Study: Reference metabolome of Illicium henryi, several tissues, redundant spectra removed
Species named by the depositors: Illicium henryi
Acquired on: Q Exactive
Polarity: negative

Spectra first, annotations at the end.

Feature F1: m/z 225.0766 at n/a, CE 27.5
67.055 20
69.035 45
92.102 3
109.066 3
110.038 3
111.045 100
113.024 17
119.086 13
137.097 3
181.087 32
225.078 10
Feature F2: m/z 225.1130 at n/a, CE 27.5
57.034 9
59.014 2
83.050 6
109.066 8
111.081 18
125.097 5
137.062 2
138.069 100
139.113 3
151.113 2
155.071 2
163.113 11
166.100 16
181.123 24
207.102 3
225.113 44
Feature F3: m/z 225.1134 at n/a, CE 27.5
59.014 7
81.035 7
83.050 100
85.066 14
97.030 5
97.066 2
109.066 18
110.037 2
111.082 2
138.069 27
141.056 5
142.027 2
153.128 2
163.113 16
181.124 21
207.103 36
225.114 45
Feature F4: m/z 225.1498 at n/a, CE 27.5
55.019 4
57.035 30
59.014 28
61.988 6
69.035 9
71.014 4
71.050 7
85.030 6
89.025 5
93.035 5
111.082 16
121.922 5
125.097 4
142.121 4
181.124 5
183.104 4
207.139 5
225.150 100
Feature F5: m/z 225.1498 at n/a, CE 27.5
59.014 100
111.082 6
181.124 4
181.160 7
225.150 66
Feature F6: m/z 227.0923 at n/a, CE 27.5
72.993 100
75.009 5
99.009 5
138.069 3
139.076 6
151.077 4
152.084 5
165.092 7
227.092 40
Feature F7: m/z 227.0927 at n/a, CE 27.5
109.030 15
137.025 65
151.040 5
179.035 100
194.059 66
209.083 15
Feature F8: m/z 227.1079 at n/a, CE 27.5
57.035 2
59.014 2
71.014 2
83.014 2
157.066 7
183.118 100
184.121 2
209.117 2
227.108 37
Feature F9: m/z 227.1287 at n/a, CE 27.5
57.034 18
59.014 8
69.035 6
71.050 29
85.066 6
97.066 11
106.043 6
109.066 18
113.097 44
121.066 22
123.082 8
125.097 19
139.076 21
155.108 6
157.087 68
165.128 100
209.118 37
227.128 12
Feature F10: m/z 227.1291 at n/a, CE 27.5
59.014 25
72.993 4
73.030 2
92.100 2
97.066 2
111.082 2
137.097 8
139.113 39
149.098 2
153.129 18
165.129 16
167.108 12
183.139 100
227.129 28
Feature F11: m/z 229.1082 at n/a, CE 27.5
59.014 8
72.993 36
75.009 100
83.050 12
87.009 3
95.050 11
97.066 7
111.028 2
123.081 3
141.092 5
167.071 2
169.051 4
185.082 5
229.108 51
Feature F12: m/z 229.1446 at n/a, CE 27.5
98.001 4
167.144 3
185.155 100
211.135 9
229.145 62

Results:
F1 (225.0766): Ion formula C11H13O5-; adduct and structure open.
Peak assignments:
- 67.055: C5H7- (C6H6O5 lost)
- 69.035: C4H5O- (C7H8O4 lost)
- 111.045: C6H7O2- (C5H6O3 lost)
- 113.024: C5H5O3- (C6H8O2 lost)
- 119.086: C9H11- (C2H2O5 lost)
- 181.087: C10H13O3- (CO2 lost)
- 225.078: C11H13O5- precursor
F2 (225.1130): Likely formula C12H18O4 ([M-H]-, ion C12H17O4-). (p = 0.99).
Peak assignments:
- 57.034: C3H5O- (C9H12O3 lost)
- 83.050: C5H7O- (C7H10O3 lost)
- 109.066: C7H9O- (C5H8O3 lost)
- 111.081: C7H11O- (C5H6O3 lost)
- 125.097: C8H13O- (C4H4O3 lost)
- 138.069: C8H10O2-•
- 163.113: C11H15O- (CH2O3 lost)
- 166.100: C10H14O2-•
- 181.123: C11H17O2- (CO2 lost)
- 225.113: C12H17O4- precursor
F3 (225.1134): Likely formula C12H18O4 ([M-H]-, ion C12H17O4-).
Peak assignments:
- 59.014: C2H3O2- (C10H14O2 lost)
- 81.035: C5H5O- (C7H12O3 lost)
- 83.050: C5H7O- (C7H10O3 lost)
- 85.066: C5H9O- (C7H8O3 lost)
- 97.030: C5H5O2- (C7H12O2 lost)
- 109.066: C7H9O- (C5H8O3 lost)
- 138.069: C8H10O2-•
- 141.056: C7H9O3- (C5H8O lost)
- 163.113: C11H15O- (CH2O3 lost)
- 181.124: C11H17O2- (CO2 lost)
- 207.103: C12H15O3- (H2O lost)
- 225.114: C12H17O4- precursor
F4 (225.1498): Ion formula C13H21O3-; adduct and structure open. (p = 0.99).
Peak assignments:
- 55.019: C3H3O- (C10H18O2 lost)
- 57.035: C3H5O- (C10H16O2 lost)
- 59.014: C2H3O2- (C11H18O lost)
- 69.035: C4H5O- (C9H16O2 lost)
- 71.014: C3H3O2- (C10H18O lost)
- 71.050: C4H7O- (C9H14O2 lost)
- 85.030: C4H5O2- (C9H16O lost)
- 89.025: C3H5O3- (C10H16 lost)
- 93.035: C6H5O- (C7H16O2 lost)
- 111.082: C7H11O- (C6H10O2 lost)
- 125.097: C8H13O- (C5H8O2 lost)
- 181.124: C11H17O2- (C2H4O lost)
- 207.139: C13H19O2- (H2O lost)
- 225.150: C13H21O3- precursor
F5 (225.1498): Ion formula C13H21O3-; adduct and structure open.
Peak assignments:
- 59.014: C2H3O2- (C11H18O lost)
- 111.082: C7H11O- (C6H10O2 lost)
- 181.160: C12H21O- (CO2 lost)
- 225.150: C13H21O3- precursor
F6 (227.0923): Likely formula C11H16O5 ([M-H]-, ion C11H15O5-). (p = 0.99).
Peak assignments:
- 72.993: C2HO3- (C9H14O2 lost)
- 75.009: C2H3O3- (C9H12O2 lost)
- 99.009: C4H3O3- (C7H12O2 lost)
- 139.076: C8H11O2- (C3H4O3 lost)
- 151.077: C9H11O2- (C2H4O3 lost)
- 165.092: C10H13O2- (CH2O3 lost)
- 227.092: C11H15O5- precursor
Chance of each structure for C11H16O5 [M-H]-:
- CC1=CC(=O)CC(C)(C)C1(O)C(O)C(=O)O (in silico) 15%
- not listed 85%
F7 (227.0927): Likely formula C11H16O5 ([M-H]-, ion C11H15O5-). Class: Phenols. (p = 0.99).
Peak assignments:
- 109.030: C6H5O2- (C5H10O3 lost)
- 137.025: C7H5O3- (C4H10O2 lost)
- 151.040: C8H7O3- (C3H8O2 lost)
- 179.035: C9H7O4- (C2H8O lost)
- 194.059: C10H10O4-•
- 209.083: C11H13O4- (H2O lost)
F8 (227.1079): Likely formula C15H16O2 ([M-H]-, ion C15H15O2-).
Peak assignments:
- 157.066: C11H9O- (C4H6O lost)
- 183.118: C14H15- (CO2 lost)
- 227.108: C15H15O2- precursor
Chance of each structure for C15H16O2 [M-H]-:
- 2-methyl-2-(4-methylnaphthalen-1-yl)propanoic acid, Cc1ccc(C(C)(C)C(=O)O)c2ccccc12 29%
- 3-(4-methylnaphthalen-1-yl)butanoic acid, Cc1ccc(C(C)CC(=O)O)c2ccccc12 4%
- not listed 67%
F9 (227.1287): Ion formula C12H19O4-; adduct and structure open.
Peak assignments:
- 57.034: C3H5O- (C9H14O3 lost)
- 59.014: C2H3O2- (C10H16O2 lost)
- 69.035: C4H5O- (C8H14O3 lost)
- 71.050: C4H7O- (C8H12O3 lost)
- 85.066: C5H9O- (C7H10O3 lost)
- 97.066: C6H9O- (C6H10O3 lost)
- 109.066: C7H9O- (C5H10O3 lost)
- 113.097: C7H13O- (C5H6O3 lost)
- 121.066: C8H9O- (C4H10O3 lost)
- 123.082: C8H11O- (C4H8O3 lost)
- 125.097: C8H13O- (C4H6O3 lost)
- 139.076: C8H11O2- (C4H8O2 lost)
- 155.108: C9H15O2- (C3H4O2 lost)
- 157.087: C8H13O3- (C4H6O lost)
- 165.128: C11H17O- (CH2O3 lost)
- 209.118: C12H17O3- (H2O lost)
- 227.128: C12H19O4- precursor
F10 (227.1291): Ion formula C12H19O4-; adduct and structure open. (p = 1.00).
Peak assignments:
- 59.014: C2H3O2- (C10H16O2 lost)
- 137.097: C9H13O- (C3H6O3 lost)
- 139.113: C9H15O- (C3H4O3 lost)
- 153.129: C10H17O- (C2H2O3 lost)
- 165.129: C11H17O- (CH2O3 lost)
- 167.108: C10H15O2- (C2H4O2 lost)
- 183.139: C11H19O2- (CO2 lost)
- 227.129: C12H19O4- precursor
F11 (229.1082): Likely formula C11H18O5 ([M-H]-, ion C11H17O5-).
Peak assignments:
- 59.014: C2H3O2- (C9H14O3 lost)
- 72.993: C2HO3- (C9H16O2 lost)
- 75.009: C2H3O3- (C9H14O2 lost)
- 83.050: C5H7O- (C6H10O4 lost)
- 95.050: C6H7O- (C5H10O4 lost)
- 97.066: C6H9O- (C5H8O4 lost)
- 141.092: C8H13O2- (C3H4O3 lost)
- 169.051: C8H9O4- (C3H8O lost)
- 185.082: C9H13O4- (C2H4O lost)
- 229.108: C11H17O5- precursor
F12 (229.1446): Likely formula C12H22O4 ([M-H]-, ion C12H21O4-). (p = 0.94).
Peak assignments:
- 185.155: C11H21O2- (CO2 lost)
- 211.135: C12H19O3- (H2O lost)
- 229.145: C12H21O4- precursor
